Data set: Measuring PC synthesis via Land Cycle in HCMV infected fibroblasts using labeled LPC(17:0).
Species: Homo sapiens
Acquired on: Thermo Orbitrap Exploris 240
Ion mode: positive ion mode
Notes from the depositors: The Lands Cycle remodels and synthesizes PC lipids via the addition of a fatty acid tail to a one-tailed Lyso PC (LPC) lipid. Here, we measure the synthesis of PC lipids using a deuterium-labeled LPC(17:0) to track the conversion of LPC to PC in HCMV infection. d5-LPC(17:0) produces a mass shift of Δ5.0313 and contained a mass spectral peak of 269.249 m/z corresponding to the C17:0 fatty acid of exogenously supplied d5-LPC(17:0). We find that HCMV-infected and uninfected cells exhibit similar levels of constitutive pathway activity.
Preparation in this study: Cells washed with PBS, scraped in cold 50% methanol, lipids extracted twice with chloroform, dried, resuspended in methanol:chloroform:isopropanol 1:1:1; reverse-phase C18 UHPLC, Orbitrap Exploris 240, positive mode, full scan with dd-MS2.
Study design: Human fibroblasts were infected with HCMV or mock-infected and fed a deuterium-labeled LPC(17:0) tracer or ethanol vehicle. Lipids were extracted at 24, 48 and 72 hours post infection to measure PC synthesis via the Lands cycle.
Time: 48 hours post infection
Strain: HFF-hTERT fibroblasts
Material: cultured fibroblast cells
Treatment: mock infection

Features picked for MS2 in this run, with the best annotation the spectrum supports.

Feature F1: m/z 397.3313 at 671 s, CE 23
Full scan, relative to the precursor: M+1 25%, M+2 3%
57.070 9 C4H9+; 71.086 2 C5H11+; 81.070 8 C6H9+; 95.086 2 C7H11+; 99.080 3 C6H11O+; 109.101 2 C8H13+; 127.112 13 C8H15O+; 137.133 2 C10H17+; 155.143 10 C10H19O+; 397.331 100 precursor
The ion is C24H45O4+. Class: Fatty Acyls. Possibly formed in the source.

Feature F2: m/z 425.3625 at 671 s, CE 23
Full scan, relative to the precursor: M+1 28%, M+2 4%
57.070 5 C4H9+; 71.086 3 C5H11+; 81.070 7 C6H9+; 85.101 2 C6H13+; 95.086 3 C7H11+; 99.080 2 C6H11O+; 127.112 5 C8H15O+; 155.143 11 C10H19O+; 183.174 3 C12H23O+; 425.362 100 precursor
The ion is C26H49O4+. Possibly formed in the source.

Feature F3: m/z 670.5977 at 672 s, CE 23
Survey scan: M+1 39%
102.128 70; 202.089 57; 254.123 26; 255.172 27; 357.726 27; 369.304 30; 425.362 30 C26H49O4+; 453.394 51 C28H53O4+; 481.425 99 C30H57O4+; 509.456 100 C32H61O4+
The ion is C40H80NO6+. Class: Glycerolipids.

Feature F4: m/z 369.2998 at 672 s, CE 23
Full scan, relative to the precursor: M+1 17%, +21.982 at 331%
57.070 14 C4H9+; 71.085 1 C5H11+; 81.070 6 C6H9+; 99.080 4 C6H11O+; 109.101 3 C8H13+; 127.112 24 C8H15O+; 155.143 1; 202.090 1; 225.185 2 C14H25O2+; 369.300 100 precursor
The ion is C22H41O4+. Class: Fatty Acyls. Possibly formed in the source.

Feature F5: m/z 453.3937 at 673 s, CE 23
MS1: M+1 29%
57.070 4 C4H9+; 71.085 2 C5H11+; 81.070 7 C6H9+; 85.101 2 C6H13+; 95.085 3 C7H11+; 127.112 3 C8H15O+; 155.143 4 C10H19O+; 183.174 4 C12H23O+; 211.206 2 C14H27O+; 453.393 100 precursor
The ion is C28H53O4+. Possibly formed in the source.

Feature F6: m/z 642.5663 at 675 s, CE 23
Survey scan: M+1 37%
70.992 25; 89.060 31; 135.081 37 C9H11O+; 160.029 23; 191.107 36 C12H15O2+; 397.330 43 C24H45O4+; 425.364 49 C26H49O4+; 453.394 100 C28H53O4+; 481.426 69 C30H57O4+; 482.578 25
Ion formula probably C38H76NO6+.

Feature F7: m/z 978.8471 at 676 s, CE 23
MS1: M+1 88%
102.128 100 C6H16N+; 112.944 3; 155.807 2; 230.257 2; 354.159 3
The ion is C63H112NO6+.

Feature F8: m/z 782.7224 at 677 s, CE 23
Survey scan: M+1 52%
102.128 81 C6H16N+; 184.074 36 C9H12O4+•; 481.424 75 C30H57O4+; 509.456 100 C32H61O4+; 523.472 50 C33H63O4+; 537.488 68 C34H65O4+; 565.520 29 C36H69O4+; 593.550 52 C38H73O4+; 597.569 23; 621.583 23 C40H77O4+
Level 4: C48H96NO6+.

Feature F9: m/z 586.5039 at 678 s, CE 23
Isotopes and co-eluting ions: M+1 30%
89.060 77; 133.086 83; 147.155 27; 228.969 62; 397.332 87 C24H45O4+; 425.362 100 C26H49O4+
Ion formula probably C34H68NO6+.

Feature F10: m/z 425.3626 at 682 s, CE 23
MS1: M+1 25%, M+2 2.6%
57.070 5 C4H9+; 71.086 3 C5H11+; 81.070 7 C6H9+; 95.086 3 C7H11+; 99.080 1 C6H11O+; 109.101 1 C8H13+; 127.112 6 C8H15O+; 155.143 9 C10H19O+; 183.174 3 C12H23O+; 425.362 100 precursor
The ion is C26H49O4+. Possibly formed in the source.

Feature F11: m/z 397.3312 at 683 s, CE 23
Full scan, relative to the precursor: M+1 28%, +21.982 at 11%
57.070 8 C4H9+; 71.086 2 C5H11+; 81.070 9 C6H9+; 85.101 2 C6H13+; 95.086 3 C7H11+; 99.080 2 C6H11O+; 109.101 2 C8H13+; 127.112 11 C8H15O+; 155.143 9 C10H19O+; 397.331 100 precursor
The ion is C24H45O4+.

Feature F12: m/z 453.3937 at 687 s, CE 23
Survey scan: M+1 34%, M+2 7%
57.070 4 C4H9+; 71.086 2 C5H11+; 81.070 7 C6H9+; 95.086 5 C7H11+; 127.112 4 C8H15O+; 155.143 4 C10H19O+; 183.174 4 C12H23O+; 202.090 2; 211.206 3 C14H27O+; 453.393 100 precursor
The ion is C28H53O4+.

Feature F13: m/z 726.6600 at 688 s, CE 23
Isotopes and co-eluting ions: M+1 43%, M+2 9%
102.128 100; 203.070 26; 228.971 31; 330.834 26; 425.363 43 C26H49O4+; 509.457 37 C32H61O4+; 523.689 26; 534.485 31; 537.488 49 C34H65O4+; 591.056 29
The ion is C44H88NO6+. Class: Glycerolipids.

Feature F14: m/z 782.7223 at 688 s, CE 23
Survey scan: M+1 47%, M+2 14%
102.128 13; 481.425 11 C30H57O4+; 495.440 64 C31H59O4+; 509.456 100 C32H61O4+; 523.472 58 C33H63O4+; 537.487 95 C34H65O4+; 551.504 14 C35H67O4+; 565.519 39 C36H69O4+; 579.537 11; 593.547 8
The ion is C48H96NO6+.

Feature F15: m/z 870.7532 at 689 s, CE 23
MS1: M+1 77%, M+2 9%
202.089 6; 228.967 6; 261.221 12 C18H29O+; 571.472 9 C37H63O4+; 573.487 86 C37H65O4+; 575.503 99 C37H67O4+; 597.487 100 C39H65O4+; 599.502 8 C39H67O4+; 625.519 8 C41H69O4+; 853.725 7
[M+NH4]+ of TG 52:5, C55H96O6 (rule-based lipid annotation).

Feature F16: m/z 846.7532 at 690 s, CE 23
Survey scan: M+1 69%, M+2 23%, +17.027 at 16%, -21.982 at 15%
102.128 6 C6H16N+; 202.089 4; 547.472 68 C35H63O4+; 549.487 36 C35H65O4+; 561.487 36 C36H65O4+; 573.487 27 C37H65O4+; 575.503 100 C37H67O4+; 576.507 6; 601.518 14 C39H69O4+; 603.535 11 C39H71O4+
Level 3: TG 50:3 | C53H96O6 | [M+NH4]+.

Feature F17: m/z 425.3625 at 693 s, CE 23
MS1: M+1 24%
57.070 5 C4H9+; 71.086 4 C5H11+; 81.070 8 C6H9+; 95.085 3 C7H11+; 99.080 2 C6H11O+; 109.101 2 C8H13+; 127.112 6 C8H15O+; 155.143 9 C10H19O+; 183.174 3 C12H23O+; 425.362 100 precursor
The ion is C26H49O4+. Possibly formed in the source.

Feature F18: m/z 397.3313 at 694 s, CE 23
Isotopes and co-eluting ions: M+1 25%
57.070 8 C4H9+; 71.085 2 C5H11+; 81.070 9 C6H9+; 85.101 2 C6H13+; 95.086 3 C7H11+; 99.080 3 C6H11O+; 109.101 2 C8H13+; 127.112 12 C8H15O+; 155.143 10 C10H19O+; 397.331 100 precursor
The ion is C24H45O4+.

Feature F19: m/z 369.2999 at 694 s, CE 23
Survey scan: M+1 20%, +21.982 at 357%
57.070 14 C4H9+; 71.085 1; 81.070 7 C6H9+; 99.080 4 C6H11O+; 109.101 3 C8H13+; 127.112 25 C8H15O+; 145.122 1 C8H17O2+; 155.143 1 C10H19O+; 202.090 1; 369.300 100 precursor
The ion is C22H41O4+. Class: Fatty Acyls. Possibly formed in the source.

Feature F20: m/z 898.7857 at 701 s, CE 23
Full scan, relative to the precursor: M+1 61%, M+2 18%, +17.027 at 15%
263.237 4 C18H31O+; 599.503 59 C39H67O4+; 600.506 6; 601.518 100 C39H69O4+; 602.522 4; 603.534 4 C39H71O4+; 881.758 5 C57H101O6+ (loss of NH3)
triacylglycerol; TG 54:5; C57H100O6; [M+NH4]+. Only the total of carbons and double bonds is known.

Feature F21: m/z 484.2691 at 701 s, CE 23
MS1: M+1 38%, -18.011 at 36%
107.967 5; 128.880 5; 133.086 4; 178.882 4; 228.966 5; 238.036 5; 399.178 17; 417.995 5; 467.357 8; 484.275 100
No confident match or formula.

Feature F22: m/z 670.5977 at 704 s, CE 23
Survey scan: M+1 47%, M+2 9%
102.128 34; 120.863 21; 165.815 28; 228.967 23; 312.362 20 C21H46N+; 397.331 38 C24H45O4+; 425.364 39; 453.395 39 C28H53O4+; 481.426 100 C30H57O4+; 509.456 74 C32H61O4+
The ion is C40H80NO6+. Class: Glycerolipids.

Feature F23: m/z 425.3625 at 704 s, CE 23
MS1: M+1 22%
57.070 5 C4H9+; 71.086 3 C5H11+; 81.070 8 C6H9+; 85.101 2 C6H13+; 95.086 3 C7H11+; 99.080 2 C6H11O+; 127.112 6 C8H15O+; 155.143 10 C10H19O+; 183.174 3 C12H23O+; 425.362 100 precursor
The ion is C26H49O4+. Possibly formed in the source.

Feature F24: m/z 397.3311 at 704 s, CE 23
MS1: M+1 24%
57.070 7 C4H9+; 71.086 2 C5H11+; 81.070 8 C6H9+; 85.101 1 C6H13+; 95.086 3 C7H11+; 99.080 3 C6H11O+; 109.101 2 C8H13+; 127.112 12 C8H15O+; 155.143 10 C10H19O+; 397.331 100 precursor
The ion is C24H45O4+. Class: Fatty Acyls. Possibly formed in the source.

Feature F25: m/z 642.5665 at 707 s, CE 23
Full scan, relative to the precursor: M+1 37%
86.907 31; 118.124 30; 135.081 99 C9H11O+; 191.107 86 C12H15O2+; 228.970 51; 356.143 33; 425.361 71 C26H49O4+; 453.393 87 C28H53O4+; 471.197 35; 481.426 100 C30H57O4+
The ion is C38H76NO6+. Class: Glycerolipids.

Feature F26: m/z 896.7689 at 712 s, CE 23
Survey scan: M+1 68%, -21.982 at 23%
102.128 3; 263.238 3; 551.504 2; 597.487 12 C39H65O4+; 599.502 100 C39H67O4+; 600.504 4; 601.518 12 C39H69O4+; 879.742 5 C57H99O6+ (loss of NH3); 896.765 3 precursor
Level 3: TG 54:6 | C57H98O6 | [M+NH4]+. Only the total of carbons and double bonds is known.

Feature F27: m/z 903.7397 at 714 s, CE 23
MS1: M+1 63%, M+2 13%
599.504 1 C39H67O4+; 601.518 1; 603.532 1 C37H72NaO4+; 604.539 2; 621.484 2 C39H66NaO4+; 623.500 3 C39H68NaO4+; 903.739 100 precursor
C57H100NaO6+; most likely C57H100O6 as [M+Na]+. No structure assigned. Class: Glycerolipids.

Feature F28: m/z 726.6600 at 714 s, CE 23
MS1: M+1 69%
102.128 97; 167.861 51; 167.971 46; 204.909 50; 461.289 48; 463.114 42; 496.471 49 C31H62NO3+; 509.455 84 C32H61O4+; 537.488 100 C34H65O4+; 615.076 49
The ion is C44H88NO6+. Class: Glycerolipids.

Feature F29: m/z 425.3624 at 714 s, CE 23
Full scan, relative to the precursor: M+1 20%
57.070 3 C4H9+; 71.086 3 C5H11+; 81.070 7 C6H9+; 85.101 2 C6H13+; 95.085 4 C7H11+; 99.080 2 C6H11O+; 127.112 4 C8H15O+; 155.143 9 C10H19O+; 183.174 4 C12H23O+; 425.362 100 precursor
The ion is C26H49O4+.

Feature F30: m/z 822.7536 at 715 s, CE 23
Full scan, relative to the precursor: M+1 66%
128.870 5; 521.460 5; 523.472 45 C33H63O4+; 535.473 15 C34H63O4+; 537.490 11; 549.488 100 C35H65O4+; 551.503 38 C35H67O4+; 565.519 9 C36H69O4+; 577.519 45 C37H69O4+; 579.535 9 C37H71O4+
Level 3: TG 48:1 | C51H96O6 | [M+NH4]+. Only the total of carbons and double bonds is known.

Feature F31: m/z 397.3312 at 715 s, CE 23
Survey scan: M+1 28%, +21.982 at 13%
57.070 7 C4H9+; 71.086 3 C5H11+; 81.070 8 C6H9+; 95.085 3 C7H11+; 99.081 2 C6H11O+; 109.101 2 C8H13+; 127.112 13 C8H15O+; 137.133 2 C10H17+; 155.143 10 C10H19O+; 397.331 100 precursor
The ion is C24H45O4+. Class: Fatty Acyls. Possibly formed in the source.

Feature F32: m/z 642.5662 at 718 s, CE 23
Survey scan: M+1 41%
135.081 66 C9H11O+; 191.107 59 C12H15O2+; 230.243 26; 325.181 33; 374.271 26; 397.330 29 C24H45O4+; 425.363 41 C26H49O4+; 453.394 56 C28H53O4+; 481.425 100 C30H57O4+; 528.666 24
The ion is C38H76NO6+. Class: Glycerolipids.

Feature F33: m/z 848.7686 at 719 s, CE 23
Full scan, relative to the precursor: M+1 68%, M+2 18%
313.273 6 C19H37O3+; 547.471 3; 549.487 39 C35H65O4+; 551.503 33 C35H67O4+; 561.488 15 C36H65O4+; 563.503 40 C36H67O4+; 575.503 100 C37H67O4+; 576.505 3; 577.518 46 C37H69O4+; 603.534 6 C39H71O4+
Lipid: TG 50:2 (C53H98O6, [M+NH4]+).

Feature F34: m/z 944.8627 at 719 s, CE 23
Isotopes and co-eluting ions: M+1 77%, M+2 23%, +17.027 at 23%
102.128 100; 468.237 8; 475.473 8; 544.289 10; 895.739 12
The ion is C60H114NO6+. Class: Glycerolipids.

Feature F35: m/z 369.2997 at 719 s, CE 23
57.070 13 C4H9+; 81.070 8 C6H9+; 99.080 4 C6H11O+; 109.101 4 C8H13+; 127.112 27 C8H15O+; 135.117 2 C10H15+; 147.117 3 C11H15+; 161.132 3 C12H17+; 243.211 3; 369.300 100 precursor
The ion is C22H41O4+. Possibly formed in the source.

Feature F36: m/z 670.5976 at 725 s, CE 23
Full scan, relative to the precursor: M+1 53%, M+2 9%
97.113 27; 213.196 27; 228.968 59; 317.278 28; 397.330 35; 417.029 29; 425.363 59 C26H49O4+; 481.425 100 C30H57O4+; 509.457 86 C32H61O4+; 546.442 27
C40H80NO6+; most likely C40H76O6 as [M+NH4]+. No structure assigned. Class: Glycerolipids.

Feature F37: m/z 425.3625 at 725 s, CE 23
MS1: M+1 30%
57.070 5 C4H9+; 71.086 4 C5H11+; 81.070 10 C6H9+; 95.085 4 C7H11+; 99.080 3 C6H11O+; 109.101 2 C8H13+; 127.112 6 C8H15O+; 155.143 10 C10H19O+; 183.175 3 C12H23O+; 425.362 100 precursor
The ion is C26H49O4+. Possibly formed in the source.

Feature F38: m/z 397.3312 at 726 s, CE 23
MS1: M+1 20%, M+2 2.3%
57.070 6 C4H9+; 71.086 3 C5H11+; 81.070 9 C6H9+; 85.101 2 C6H13+; 95.086 2 C7H11+; 99.081 2 C6H11O+; 127.112 11 C8H15O+; 155.143 10 C10H19O+; 202.078 3; 397.331 100 precursor
The ion is C24H45O4+. Class: Fatty Acyls. Possibly formed in the source.
